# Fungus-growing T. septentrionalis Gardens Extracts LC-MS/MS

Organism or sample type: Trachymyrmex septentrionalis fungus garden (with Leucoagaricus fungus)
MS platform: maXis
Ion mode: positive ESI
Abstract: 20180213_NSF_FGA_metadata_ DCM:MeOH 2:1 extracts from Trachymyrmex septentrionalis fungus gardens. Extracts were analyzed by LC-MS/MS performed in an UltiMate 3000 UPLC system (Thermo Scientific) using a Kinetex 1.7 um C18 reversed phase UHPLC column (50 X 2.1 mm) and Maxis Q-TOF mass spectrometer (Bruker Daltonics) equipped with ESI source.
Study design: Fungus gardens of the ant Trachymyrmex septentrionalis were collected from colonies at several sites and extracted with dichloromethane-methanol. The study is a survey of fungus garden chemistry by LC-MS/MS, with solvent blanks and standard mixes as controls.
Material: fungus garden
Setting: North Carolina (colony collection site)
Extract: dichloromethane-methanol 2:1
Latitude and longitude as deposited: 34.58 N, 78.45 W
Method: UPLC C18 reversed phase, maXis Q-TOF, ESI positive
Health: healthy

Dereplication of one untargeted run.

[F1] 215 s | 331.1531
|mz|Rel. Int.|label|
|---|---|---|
|313.141|9||
|268.140|28||
|267.136|100|C18H19O2+|
|249.133|18||
|225.127|61|C16H17O+|
|225.093|17|C15H13O2+|
|224.121|16|C16H16O+•|
|223.112|15|C16H15O+|
|197.095|9|C14H13O+|
|196.095|10||
|195.080|10|C14H11O+|
|187.074|62|C12H11O2+|
|183.078|21||
|173.062|27||
-> Ion C19H23O5+, likely [M+H]+ of C19H22O5; structure open.

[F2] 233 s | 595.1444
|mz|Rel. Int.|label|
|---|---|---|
|593.330|6||
|576.326|7||
|483.080|6||
|309.086|8||
|291.081|7||
|288.061|6||
|287.052|39||
|255.129|7||
|148.047|7||
|147.043|100|C9H7O2+|
|131.084|7||
|119.050|7|C8H7O+|
|111.082|8||
|99.048|6||
-> Ion formula C30H27O13+; adduct and structure open.

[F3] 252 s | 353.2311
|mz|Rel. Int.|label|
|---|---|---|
|307.228|39|C19H31O3+|
|289.214|72||
|271.205|89|C19H27O+|
|261.217|48||
|243.210|100|C18H27+|
|173.131|59|C13H17+|
|161.131|60||
|149.132|66|C11H17+|
|147.115|85||
|135.116|72|C10H15+|
|133.100|78|C10H13+|
|121.103|75||
|109.101|66|C8H13+|
|95.086|57|C7H11+|
-> Ion C20H33O5+, likely [M+H]+ of C20H32O5; structure open.

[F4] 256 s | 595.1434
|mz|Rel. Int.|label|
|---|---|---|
|593.294|18||
|454.165|12||
|374.167|20||
|347.127|14|C22H19O4+|
|288.061|17|C15H12O6+•|
|287.053|100|C15H11O6+|
|235.095|13|C13H15O4+|
|202.123|17||
|181.121|12||
|174.056|12||
|163.061|13|C6H11O5+|
|147.044|92|C9H7O2+|
|135.080|22|C9H11O+|
|109.032|13||
-> Ion formula C30H27O13+; adduct and structure open.

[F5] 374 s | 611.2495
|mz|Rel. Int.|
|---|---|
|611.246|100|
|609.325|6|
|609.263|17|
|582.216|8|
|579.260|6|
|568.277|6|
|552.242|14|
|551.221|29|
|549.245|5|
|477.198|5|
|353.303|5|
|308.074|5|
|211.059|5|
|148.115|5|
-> Not annotated.

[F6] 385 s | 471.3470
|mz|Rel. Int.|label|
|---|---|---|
|407.327|24||
|219.173|24|C15H23O+|
|215.180|29|C16H23+|
|203.180|50|C15H23+|
|201.162|30||
|191.179|24|C14H23+|
|189.164|100|C14H21+|
|187.148|50|C14H19+|
|177.163|29|C13H21+|
|175.148|35|C13H19+|
|159.115|24||
|119.084|40||
|109.106|25||
|95.084|30||
-> Ion C30H47O4+, likely [M+H]+ of C30H46O4; structure open.

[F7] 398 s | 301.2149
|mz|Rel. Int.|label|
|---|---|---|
|247.116|12||
|199.083|10||
|185.133|18|C14H17+|
|173.131|38||
|171.121|11||
|159.117|36|C12H15+|
|157.102|10|C12H13+|
|145.098|10||
|134.105|23||
|133.100|100|C10H13+|
|131.085|25|C10H11+|
|129.062|11||
|117.070|20|C9H9+|
|109.097|12||
-> Ion formula C20H29O2+; adduct and structure open. Class: Prenol lipids.

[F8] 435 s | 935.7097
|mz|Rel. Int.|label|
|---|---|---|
|933.560|4||
|611.466|4||
|497.354|3||
|484.300|3||
|483.341|6||
|481.356|8||
|480.351|27||
|479.352|100||
|475.317|5|C30H44NaO3+|
|465.334|6||
|409.389|3||
|198.088|4||
|184.072|13||
|130.087|3||
-> Ion formula C60H96NaO6+; adduct and structure open. This ion alone may not settle the call.

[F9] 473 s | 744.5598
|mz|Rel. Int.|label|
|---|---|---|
|565.502|15|C39H65O2+|
|564.489|21|C39H64O2+•|
|546.488|52|C35H64NO3+|
|336.291|16|C21H38NO2+|
|293.263|18||
|292.264|68|C19H34NO+|
|276.243|23||
|275.237|66|C19H31O+|
|274.250|50||
|273.261|15||
|272.258|100|C16H34NO2+|
|257.227|26|C19H29+|
|247.241|15|C18H31+|
|245.226|16|C18H29+|
-> Lipid HexCer 35:2;O4 (C41H77NO10, [M+H]+); chains and positions are not fixed.

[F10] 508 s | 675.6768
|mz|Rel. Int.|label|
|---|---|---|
|672.467|6||
|339.346|23||
|338.341|100|C22H44NO+|
|322.318|13||
|321.316|20|C22H41O+|
|303.306|18|C22H39+|
|240.234|9|C15H30NO+|
|153.128|7|C10H17O+|
|149.134|9|C11H17+|
|135.117|8|C10H15+|
|128.105|7||
|125.134|8||
|123.112|7||
|95.083|6||
-> Ion formula C44H87N2O2+; adduct and structure open.

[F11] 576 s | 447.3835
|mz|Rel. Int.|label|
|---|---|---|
|411.362|44|C29H47O+|
|394.353|24||
|393.350|100|C29H45+|
|295.242|20||
|253.197|20||
|187.146|18||
|175.112|34|C12H15O+|
|159.117|47|C12H15+|
|157.101|51|C12H13+|
|149.132|19|C11H17+|
|147.115|33||
|145.101|34|C11H13+|
|133.098|19||
|95.086|25|C7H11+|
-> Ion C29H51O3+, likely [M+H]+ of C29H50O3; structure open. Class: Steroids and steroid derivatives.
